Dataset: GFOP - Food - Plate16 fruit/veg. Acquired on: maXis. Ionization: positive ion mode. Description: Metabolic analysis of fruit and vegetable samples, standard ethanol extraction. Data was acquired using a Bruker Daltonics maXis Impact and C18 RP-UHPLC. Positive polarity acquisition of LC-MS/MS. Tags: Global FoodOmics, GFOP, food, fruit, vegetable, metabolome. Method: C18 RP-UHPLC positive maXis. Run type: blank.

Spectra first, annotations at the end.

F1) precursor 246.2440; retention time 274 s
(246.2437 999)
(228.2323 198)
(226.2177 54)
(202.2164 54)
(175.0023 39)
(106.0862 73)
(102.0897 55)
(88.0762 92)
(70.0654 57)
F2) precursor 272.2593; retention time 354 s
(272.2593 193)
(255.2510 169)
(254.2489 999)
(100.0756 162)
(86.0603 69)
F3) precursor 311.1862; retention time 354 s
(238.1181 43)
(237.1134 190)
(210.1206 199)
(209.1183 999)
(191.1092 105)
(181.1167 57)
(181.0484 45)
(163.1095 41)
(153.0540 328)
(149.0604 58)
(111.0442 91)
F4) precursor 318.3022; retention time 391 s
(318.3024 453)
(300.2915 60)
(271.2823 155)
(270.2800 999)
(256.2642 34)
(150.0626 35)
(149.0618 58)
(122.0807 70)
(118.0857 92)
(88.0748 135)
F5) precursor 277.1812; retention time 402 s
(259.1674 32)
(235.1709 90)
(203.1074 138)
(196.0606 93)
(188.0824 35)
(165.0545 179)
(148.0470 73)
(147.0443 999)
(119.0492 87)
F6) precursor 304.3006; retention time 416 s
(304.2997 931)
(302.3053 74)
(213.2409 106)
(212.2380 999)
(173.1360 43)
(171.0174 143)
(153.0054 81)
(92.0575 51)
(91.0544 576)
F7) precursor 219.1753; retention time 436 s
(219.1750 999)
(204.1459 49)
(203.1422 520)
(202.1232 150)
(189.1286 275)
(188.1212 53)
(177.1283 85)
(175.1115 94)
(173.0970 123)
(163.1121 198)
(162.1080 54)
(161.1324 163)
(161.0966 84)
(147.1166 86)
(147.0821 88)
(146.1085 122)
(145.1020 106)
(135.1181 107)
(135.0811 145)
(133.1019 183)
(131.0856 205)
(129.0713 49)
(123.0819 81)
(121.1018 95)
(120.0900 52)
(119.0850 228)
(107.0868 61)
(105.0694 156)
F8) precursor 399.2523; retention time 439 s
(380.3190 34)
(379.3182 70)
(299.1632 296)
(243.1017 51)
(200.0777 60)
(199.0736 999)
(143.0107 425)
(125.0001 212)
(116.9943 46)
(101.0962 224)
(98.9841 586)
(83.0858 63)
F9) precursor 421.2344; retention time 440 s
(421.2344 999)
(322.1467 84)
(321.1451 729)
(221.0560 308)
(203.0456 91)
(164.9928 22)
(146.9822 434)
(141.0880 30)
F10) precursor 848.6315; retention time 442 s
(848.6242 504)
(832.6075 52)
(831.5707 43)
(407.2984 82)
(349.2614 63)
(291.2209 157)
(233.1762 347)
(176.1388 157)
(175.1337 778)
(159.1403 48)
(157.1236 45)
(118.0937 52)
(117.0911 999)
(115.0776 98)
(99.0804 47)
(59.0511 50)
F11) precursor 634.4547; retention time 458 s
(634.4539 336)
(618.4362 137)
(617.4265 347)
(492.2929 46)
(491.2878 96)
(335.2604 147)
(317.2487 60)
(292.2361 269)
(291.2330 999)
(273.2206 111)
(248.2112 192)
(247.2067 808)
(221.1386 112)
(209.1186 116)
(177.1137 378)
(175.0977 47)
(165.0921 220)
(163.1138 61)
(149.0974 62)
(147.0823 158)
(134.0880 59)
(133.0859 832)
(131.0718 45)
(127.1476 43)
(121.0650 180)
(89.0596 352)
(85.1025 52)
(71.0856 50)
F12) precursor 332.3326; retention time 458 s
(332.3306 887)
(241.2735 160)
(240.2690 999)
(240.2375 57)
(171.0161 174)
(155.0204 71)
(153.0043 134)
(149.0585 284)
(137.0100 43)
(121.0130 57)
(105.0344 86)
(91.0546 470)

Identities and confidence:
F1 (246.2440): The ion is C14H32NO2+. Class: Fatty Acyls. (p = 1.00).
Fragment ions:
- m/z 246.2437 precursor
- m/z 228.2323 C14H30NO+ (H2O lost)
- m/z 202.2164 C12H28NO+ (C2H4O lost)
F2 (272.2593): Ion C16H34NO2+, likely [M+H]+ of C16H33NO2; structure open. (p = 0.81).
Possible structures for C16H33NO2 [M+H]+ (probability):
- CCCCCCCCCCCCN1CCOC(O)C1 (in silico), p=11%
- other, p=89%
Fragment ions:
- m/z 272.2593 precursor
- m/z 254.2489 C16H32NO+ (H2O lost)
- m/z 100.0756 C5H10NO+ (C11H24O lost)
- m/z 86.0603 C4H8NO+ (C12H26O lost)
F3 (311.1862): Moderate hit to pranolium, CC(C)[N+](C)(C)CC(O)COc1cccc2ccccc12; C18H26NO2 as [M+Na]+. The formula is firmer than the structure. (Benzenoids > Naphthalenes).
Fragment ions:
- m/z 237.1134 C14H16NNaO+•
- m/z 209.1183 C13H16NNa+•
- m/z 163.1095 C9H16NaO+ (C9H10NO lost)
- m/z 153.0540 C9H8NNa+•
- m/z 111.0442 C6H7O2+
F4 (318.3022): The ion is C18H40NO3+. (p = 0.99).
Possible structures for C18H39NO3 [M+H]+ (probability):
- N,N-bis(2-hydroxyethyl)tetradecan-1-amine oxide, CCCCCCCCCCCCCC[N+]([O-])(CCO)CCO, p=27%
- other, p=73%
Fragment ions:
- m/z 318.3024 precursor
- m/z 270.2800 C17H36NO+ (CH4O2 lost)
- m/z 122.0807 C4H12NO3+ (C14H28 lost)
- m/z 118.0857 C5H12NO2+
- m/z 88.0748 C4H10NO+
F5 (277.1812): Ion C17H25O3+, likely [M+H]+ of C17H24O3; structure open. Class: Cinnamic acids and derivatives. (p = 0.98).
Possible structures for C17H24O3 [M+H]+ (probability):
- 3,5-Di-tert-butyl-4-hydroxycinnamic acid, (E)-, CC(C)(C)c1cc(C=CC(=O)O)cc(C(C)(C)C)c1O, p=48%
- butyl 3-(4-butoxyphenyl)prop-2-enoate, CCCCOC(=O)C=Cc1ccc(OCCCC)cc1, p=6%
- other, p=46%
Fragment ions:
- m/z 203.1074 C13H15O2+ (C4H10O lost)
- m/z 165.0545 C9H9O3+ (C8H16 lost)
- m/z 147.0443 C9H7O2+ (C8H18O lost)
- m/z 119.0492 C8H7O+ (C9H18O2 lost)
F6 (304.3006): Benzododecinium, CCCCCCCCCCCC[N+](C)(C)Cc1ccccc1 or a close isomer (C21H38N, [M]+). Class: Benzene and substituted derivatives. (p = 0.95).
Possible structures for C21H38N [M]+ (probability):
- Benzododecinium, CCCCCCCCCCCC[N+](C)(C)Cc1ccccc1, p=95%
- other, p=5%
Fragment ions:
- m/z 304.2997 precursor
- m/z 212.2380 C14H30N+ (C7H8 lost)
- m/z 91.0544 C7H7+
F7 (219.1753): The ion is C15H23O+. (p = 1.00).
Fragment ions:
- m/z 219.1750 precursor
- m/z 203.1422 C14H19O+ (CH4 lost)
- m/z 177.1283 C12H17O+ (C3H6 lost)
- m/z 175.1115 C12H15O+ (C3H8 lost)
- m/z 163.1121 C11H15O+ (C4H8 lost)
- m/z 161.1324 C12H17+ (C3H6O lost)
- m/z 161.0966 C11H13O+ (C4H10 lost)
- m/z 147.1166 C11H15+ (C4H8O lost)
- m/z 146.1085 C11H14+•
- m/z 145.1020 C11H13+ (C4H10O lost)
- m/z 135.0811 C9H11O+ (C6H12 lost)
- m/z 133.1019 C10H13+ (C5H10O lost)
- m/z 131.0856 C10H11+ (C5H12O lost)
- m/z 121.1018 C9H13+ (C6H10O lost)
- m/z 119.0850 C9H11+ (C6H12O lost)
- m/z 105.0694 C8H9+ (C7H14O lost)
F8 (399.2523): C18H39O7P, [M+H]+: Tri(butoxyethyl)phosphate or an isomer (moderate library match). CCCCOCCOP(=O)(OCCOCCCC)OCCOCCCC. Compound class: Organic phosphoric acids and derivatives.
Fragment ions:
- m/z 299.1632 C12H28O6P+ (C6H12O lost)
- m/z 199.0736 C6H16O5P+
- m/z 143.0107 C2H8O5P+
- m/z 125.0001 C2H6O4P+
- m/z 101.0962 C6H13O+
- m/z 98.9841 H4O4P+
- m/z 83.0858 C6H11+
F9 (421.2344): The ion is C18H39NaO7P+. Class: Organic phosphoric acids and derivatives. (p = 1.00).
Fragment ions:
- m/z 421.2344 precursor
- m/z 321.1451 C12H27NaO6P+ (C6H12O lost)
- m/z 146.9822 C2H5NaO4P+
- m/z 141.0880 C6H14NaO2+
F10 (848.6315): The ion is C42H90NO15+. Class: Organooxygen compounds.
Fragment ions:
- m/z 848.6242 precursor
- m/z 407.2984 C21H43O7+
- m/z 233.1762 C15H23NO+•
- m/z 117.0911 C6H13O2+
- m/z 99.0804 C6H11O+
F11 (634.4547): Tentative: Nonoxynol-9 (C33H60O10, [M+NH4]+), CCCCCCCCCc1ccc(OCCOCCOCCOCCOCCOCCOCCOCCOCCO)cc1, or a close isomer. Belongs to Benzenoids > Phenol ethers.
Fragment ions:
- m/z 634.4539 precursor
- m/z 617.4265 C33H61O10+ (NH3 lost)
- m/z 335.2604 C24H33N+•
- m/z 291.2330 C19H31O2+
- m/z 273.2206 C19H29O+
- m/z 247.2067 C17H27O+
- m/z 221.1386 C10H21O5+
- m/z 209.1186 C15H15N+•
- m/z 133.0859 C6H13O3+
- m/z 121.0650 C8H9O+
- m/z 89.0596 C4H9O2+
- m/z 71.0856 C5H11+
F12 (332.3326): The ion is C23H42N+. Class: Benzene and substituted derivatives.
Fragment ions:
- m/z 332.3306 precursor
- m/z 240.2690 C16H34N+ (C7H8 lost)
- m/z 91.0546 C7H7+
